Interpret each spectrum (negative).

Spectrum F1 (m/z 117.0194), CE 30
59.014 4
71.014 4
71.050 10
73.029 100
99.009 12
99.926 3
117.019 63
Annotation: The ion is C4H5O4-. Elutes at 244 s.
Assigned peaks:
117.019 C4H5O4- (precursor)
99.009 C4H3O3- loss of H2O
73.029 C3H5O2- loss of CO2
59.014 C2H3O2- loss of C2H2O2

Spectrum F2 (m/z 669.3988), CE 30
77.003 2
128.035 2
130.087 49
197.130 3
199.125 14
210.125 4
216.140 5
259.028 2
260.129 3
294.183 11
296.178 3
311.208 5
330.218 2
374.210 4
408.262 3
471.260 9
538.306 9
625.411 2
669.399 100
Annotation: C35H53N6O7-; most likely C35H54N6O7 as [M-H]-. No structure assigned. Elutes at 240 s.
Possible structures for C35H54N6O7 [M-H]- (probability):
CC(C)CC(NC(=O)C(Cc1ccccc1)NC(=O)C1CCCN1C(=O)C1CCCN1C(=O)C(NC(=O)C(N)C(C)C)C(C)C)C(=O)O 0.13
CCC(C)C(NC(=O)C(Cc1ccccc1)NC(=O)C1CCCN1C(=O)C1CCCN1C(=O)C(NC(=O)C(N)C(C)C)C(C)C)C(=O)O (in silico) 0.03
not listed 0.84
Assigned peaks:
669.399 C35H53N6O7- (precursor)
471.260 C25H35N4O5-
408.262 C20H34N5O4-
330.218 C19H28N3O2-
294.183 C15H24N3O3-
260.129 C15H18NO3-
216.140 C14H18NO-
210.125 C10H16N3O2-
199.125 C13H15N2-
197.130 C10H17N2O2-
130.087 C6H12NO2-

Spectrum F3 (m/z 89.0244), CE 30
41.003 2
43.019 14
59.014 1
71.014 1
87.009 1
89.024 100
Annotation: The ion is C3H5O3-. Elutes at 242 s.
Assigned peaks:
89.024 C3H5O3- (precursor)
71.014 C3H3O2- loss of H2O
59.014 C2H3O2- loss of CH2O
43.019 C2H3O- loss of CH2O2
41.003 C2HO- loss of CH4O2

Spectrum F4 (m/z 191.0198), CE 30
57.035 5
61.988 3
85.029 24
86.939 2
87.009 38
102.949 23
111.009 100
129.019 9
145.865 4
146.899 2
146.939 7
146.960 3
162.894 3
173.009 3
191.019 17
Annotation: C6H8O7, seen as [M-H]-. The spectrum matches Citric acid, O=C(O)CC(O)(CC(=O)O)C(=O)O (MSI level 2). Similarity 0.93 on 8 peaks. Elutes at 241 s.
Assigned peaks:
191.019 C6H7O7- (precursor)
173.009 C6H5O6- loss of H2O
129.019 C5H5O4- loss of CH2O3
111.009 C5H3O3- loss of CH4O4
87.009 C3H3O3-
85.029 C4H5O2-
57.035 C3H5O-

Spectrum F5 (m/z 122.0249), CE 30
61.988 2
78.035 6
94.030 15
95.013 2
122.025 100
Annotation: The ion is C6H4NO2-. Elutes at 245 s.
Assigned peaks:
122.025 C6H4NO2- (precursor)
95.013 C5H3O2- loss of HCN
94.030 C5H4NO- loss of CO
78.035 C5H4N- loss of CO2

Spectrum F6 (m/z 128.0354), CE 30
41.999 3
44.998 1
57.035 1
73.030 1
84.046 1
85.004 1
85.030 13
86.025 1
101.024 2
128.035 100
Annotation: The ion is C5H6NO3-. Possibly formed in the source. Elutes at 251 s.
Assigned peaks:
128.035 C5H6NO3- (precursor)
101.024 C4H5O3- loss of HCN
86.025 C3H4NO2- loss of C2H2O
85.030 C4H5O2- loss of HNCO
84.046 C4H6NO- loss of CO2
73.030 C3H5O2- loss of C2HNO
57.035 C3H5O- loss of C2HNO2
44.998 CHO2- loss of C4H5NO
41.999 CNO- loss of C4H6O2

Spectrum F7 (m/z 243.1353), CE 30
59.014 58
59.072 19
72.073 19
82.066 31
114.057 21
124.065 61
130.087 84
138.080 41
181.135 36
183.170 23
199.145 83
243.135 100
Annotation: C11H19N2O4-; most likely C11H20N2O4 as [M-H]-. No structure assigned. Elutes at 249 s.
Assigned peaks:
243.135 C11H19N2O4- (precursor)
199.145 C10H19N2O2- loss of CO2
181.135 C10H17N2O- loss of CH2O3
138.080 C7H10N2O-•
130.087 C6H12NO2-
124.065 C6H8N2O-•
114.057 C5H8NO2-
82.066 C5H8N-
59.014 C2H3O2-

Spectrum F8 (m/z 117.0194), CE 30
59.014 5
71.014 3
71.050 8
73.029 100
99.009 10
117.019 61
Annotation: The ion is C4H5O4-. Elutes at 240 s.
Assigned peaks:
117.019 C4H5O4- (precursor)
99.009 C4H3O3- loss of H2O
73.029 C3H5O2- loss of CO2
59.014 C2H3O2- loss of C2H2O2

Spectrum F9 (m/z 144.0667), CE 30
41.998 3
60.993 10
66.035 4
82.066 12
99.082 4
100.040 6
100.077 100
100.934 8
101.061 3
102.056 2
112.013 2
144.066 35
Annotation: C6H10NO3-; most likely C6H11NO3 as [M-H]-. No structure assigned. Elutes at 246 s.
Possible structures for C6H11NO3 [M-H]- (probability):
2-(hydroxyimino)isohexanoic acid, CC(C)CC(=NO)C(=O)O 0.37
not listed 0.63
Assigned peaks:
144.066 C6H10NO3- (precursor)
100.077 C5H10NO- loss of CO2
100.040 C4H6NO2- loss of C2H4O
82.066 C5H8N- loss of CH2O3
66.035 C4H4N- loss of C2H6O3
60.993 CHO3- loss of C5H9N

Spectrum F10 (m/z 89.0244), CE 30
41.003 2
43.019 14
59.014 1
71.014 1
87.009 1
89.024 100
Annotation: The ion is C3H5O3-. Possibly formed in the source. Elutes at 250 s.
Assigned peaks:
89.024 C3H5O3- (precursor)
71.014 C3H3O2- loss of H2O
59.014 C2H3O2- loss of CH2O
43.019 C2H3O- loss of CH2O2
41.003 C2HO- loss of CH4O2

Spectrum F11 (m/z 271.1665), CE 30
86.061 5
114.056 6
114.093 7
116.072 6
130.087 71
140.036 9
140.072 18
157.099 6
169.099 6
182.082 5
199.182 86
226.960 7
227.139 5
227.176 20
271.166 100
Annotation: The ion is C13H23N2O4-. Class: Carboxylic acids and derivatives. Elutes at 241 s.
Assigned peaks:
271.166 C13H23N2O4- (precursor)
227.176 C12H23N2O2- loss of CO2
199.182 C11H23N2O- loss of C2O3
182.082 C9H12NO3- loss of C4H11NO
169.099 C8H13N2O2-
157.099 C7H13N2O2-
140.072 C7H10NO2-
140.036 C6H6NO3-
130.087 C6H12NO2-
116.072 C5H10NO2-
114.093 C6H12NO-
114.056 C5H8NO2-
86.061 C4H8NO-

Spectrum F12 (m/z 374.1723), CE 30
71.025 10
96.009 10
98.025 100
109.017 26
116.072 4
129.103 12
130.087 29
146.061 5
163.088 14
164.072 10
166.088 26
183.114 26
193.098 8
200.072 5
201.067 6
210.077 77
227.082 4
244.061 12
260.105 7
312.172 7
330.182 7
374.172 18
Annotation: C19H24N3O5-; most likely C19H25N3O5 as [M-H]-. No structure assigned. Elutes at 243 s.
Possible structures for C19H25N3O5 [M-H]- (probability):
CCC(C)C(NC(=O)CC1NC(=O)C(Cc2ccccc2)NC1=O)C(=O)O 0.30
CC(C)CC(NC(=O)CC1NC(=O)C(Cc2ccccc2)NC1=O)C(=O)O 0.29
not listed 0.41
Assigned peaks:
374.172 C19H24N3O5- (precursor)
330.182 C18H24N3O3- loss of CO2
312.172 C18H22N3O2- loss of CH2O3
260.105 C13H14N3O3-
244.061 C13H10NO4-
227.082 C13H11N2O2-
210.077 C10H12NO4-
201.067 C11H9N2O2-
200.072 C12H10NO2-
193.098 C10H13N2O2-
183.114 C9H15N2O2-
166.088 C9H12NO2-
164.072 C9H10NO2-
163.088 C9H11N2O-
146.061 C9H8NO-
130.087 C6H12NO2-
129.103 C6H13N2O-
109.017 C5H3NO2-•
98.025 C4H4NO2-
96.009 C4H2NO2-
71.025 C2H3N2O-

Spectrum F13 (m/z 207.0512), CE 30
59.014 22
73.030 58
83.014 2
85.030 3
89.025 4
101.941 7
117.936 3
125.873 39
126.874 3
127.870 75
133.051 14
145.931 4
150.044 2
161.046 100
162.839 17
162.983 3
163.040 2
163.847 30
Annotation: The ion is C7H11O7-. Elutes at 244 s.
Assigned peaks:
161.046 C6H9O5- loss of CH2O2
133.051 C5H9O4- loss of C2H2O3
73.030 C3H5O2-
59.014 C2H3O2-

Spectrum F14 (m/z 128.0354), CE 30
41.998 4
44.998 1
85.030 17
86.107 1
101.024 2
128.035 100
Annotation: The ion is C5H6NO3-. Possibly formed in the source. Elutes at 243 s.
Assigned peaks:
128.035 C5H6NO3- (precursor)
101.024 C4H5O3- loss of HCN
85.030 C4H5O2- loss of HNCO
44.998 CHO2- loss of C4H5NO
41.998 CNO- loss of C4H6O2

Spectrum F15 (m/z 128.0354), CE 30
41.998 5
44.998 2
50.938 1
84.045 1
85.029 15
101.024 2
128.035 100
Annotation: The ion is C5H6NO3-. Elutes at 247 s.
Assigned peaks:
128.035 C5H6NO3- (precursor)
101.024 C4H5O3- loss of HCN
85.029 C4H5O2- loss of HNCO
84.045 C4H6NO- loss of CO2
44.998 CHO2- loss of C4H5NO
41.998 CNO- loss of C4H6O2

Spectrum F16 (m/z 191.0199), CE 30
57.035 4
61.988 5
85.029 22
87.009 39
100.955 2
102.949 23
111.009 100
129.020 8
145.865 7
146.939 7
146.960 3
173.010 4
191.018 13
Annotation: C6H8O7, seen as [M-H]-. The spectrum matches Citric acid, O=C(O)CC(O)(CC(=O)O)C(=O)O (MSI level 2). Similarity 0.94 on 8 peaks. Elutes at 246 s.
Assigned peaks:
191.018 C6H7O7- (precursor)
173.010 C6H5O6- loss of H2O
129.020 C5H5O4- loss of CH2O3
111.009 C5H3O3- loss of CH4O4
87.009 C3H3O3-
85.029 C4H5O2-
57.035 C3H5O-

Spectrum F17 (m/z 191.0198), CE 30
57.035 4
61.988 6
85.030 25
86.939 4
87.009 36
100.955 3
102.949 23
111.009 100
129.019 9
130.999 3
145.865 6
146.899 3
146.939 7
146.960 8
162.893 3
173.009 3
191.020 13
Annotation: Neutral formula C6H8O7 ([M-H]-); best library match Citric acid, SMILES O=C(O)CC(O)(CC(=O)O)C(=O)O. Isomers are not excluded. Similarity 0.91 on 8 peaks. Elutes at 250 s.
Assigned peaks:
191.020 C6H7O7- (precursor)
173.009 C6H5O6- loss of H2O
129.019 C5H5O4- loss of CH2O3
111.009 C5H3O3- loss of CH4O4
87.009 C3H3O3-
85.030 C4H5O2-
57.035 C3H5O-

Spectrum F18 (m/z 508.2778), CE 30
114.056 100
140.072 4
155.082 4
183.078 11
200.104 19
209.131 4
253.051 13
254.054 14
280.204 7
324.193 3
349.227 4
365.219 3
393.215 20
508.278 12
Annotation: C24H38N5O7-; most likely C24H39N5O7 as [M-H]-. No structure assigned. Elutes at 251 s.
Assigned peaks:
508.278 C24H38N5O7- (precursor)
393.215 C19H29N4O5-
254.054 C8H8N5O5-
200.104 C8H14N3O3-
183.078 C8H11N2O3-
155.082 C7H11N2O2-
114.056 C5H8NO2-

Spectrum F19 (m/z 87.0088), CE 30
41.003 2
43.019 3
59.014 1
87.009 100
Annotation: The ion is C3H3O3-. Elutes at 241 s.
Assigned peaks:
87.009 C3H3O3- (precursor)
59.014 C2H3O2- loss of CO
43.019 C2H3O- loss of CO2
41.003 C2HO- loss of CH2O2

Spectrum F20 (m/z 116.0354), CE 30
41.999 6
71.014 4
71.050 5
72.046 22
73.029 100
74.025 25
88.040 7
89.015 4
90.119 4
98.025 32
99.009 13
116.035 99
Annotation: C4H6NO3-; most likely C4H7NO3 as [M-H]-. No structure assigned. Elutes at 247 s.
Possible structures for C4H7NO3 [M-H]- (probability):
Succinamic acid, NC(=O)CCC(=O)O 0.10
not listed 0.90
Assigned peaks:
116.035 C4H6NO3- (precursor)
99.009 C4H3O3- loss of NH3
98.025 C4H4NO2- loss of H2O
88.040 C3H6NO2- loss of CO
74.025 C2H4NO2- loss of C2H2O
73.029 C3H5O2- loss of HNCO
72.046 C3H6NO- loss of CO2
71.014 C3H3O2- loss of CH3NO
41.999 CNO- loss of C3H6O2

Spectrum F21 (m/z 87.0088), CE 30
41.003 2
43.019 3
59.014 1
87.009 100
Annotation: The ion is C3H3O3-. Elutes at 245 s.
Assigned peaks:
87.009 C3H3O3- (precursor)
59.014 C2H3O2- loss of CO
43.019 C2H3O- loss of CO2
41.003 C2HO- loss of CH2O2

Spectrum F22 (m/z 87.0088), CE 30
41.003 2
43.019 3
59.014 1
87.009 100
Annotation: The ion is C3H3O3-. Elutes at 250 s.
Assigned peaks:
87.009 C3H3O3- (precursor)
59.014 C2H3O2- loss of CO
43.019 C2H3O- loss of CO2
41.003 C2HO- loss of CH2O2

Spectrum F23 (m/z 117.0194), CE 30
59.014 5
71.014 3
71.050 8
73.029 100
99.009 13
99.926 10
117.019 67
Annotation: The ion is C4H5O4-. Elutes at 252 s.
Assigned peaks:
117.019 C4H5O4- (precursor)
99.009 C4H3O3- loss of H2O
73.029 C3H5O2- loss of CO2
59.014 C2H3O2- loss of C2H2O2

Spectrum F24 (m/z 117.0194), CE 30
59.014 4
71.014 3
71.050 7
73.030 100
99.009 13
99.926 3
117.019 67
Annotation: The ion is C4H5O4-. Elutes at 248 s.
Assigned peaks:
117.019 C4H5O4- (precursor)
99.009 C4H3O3- loss of H2O
73.030 C3H5O2- loss of CO2
59.014 C2H3O2- loss of C2H2O2

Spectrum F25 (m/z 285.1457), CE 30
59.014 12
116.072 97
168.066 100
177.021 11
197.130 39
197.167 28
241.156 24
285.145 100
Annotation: C13H21N2O5-; most likely C13H22N2O5 as [M-H]-. No structure assigned. Elutes at 242 s.
Possible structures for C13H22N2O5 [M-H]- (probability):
CC(=O)C(=O)NC(C(=O)NC(C(=O)O)C(C)C)C(C)C (in silico) 0.14
not listed 0.86
Assigned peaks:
285.145 C13H21N2O5- (precursor)
241.156 C12H21N2O3- loss of CO2
197.167 C11H21N2O- loss of C2O4
197.130 C10H17N2O2- loss of C3H4O3
168.066 C8H10NO3-
116.072 C5H10NO2-
59.014 C2H3O2-

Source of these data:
Organism or sample type: Lacticaseibacillus casei
Instrument: Thermo Orbitrap Exploris 120
Material: bacterial cells
Genotype: wild type
Treatment: hydrogen peroxide oxidative stress
Time: 2 hours
Medium: MRS
Dose: 1.5 mM
Method: negative ion mode, reversed phase
Title: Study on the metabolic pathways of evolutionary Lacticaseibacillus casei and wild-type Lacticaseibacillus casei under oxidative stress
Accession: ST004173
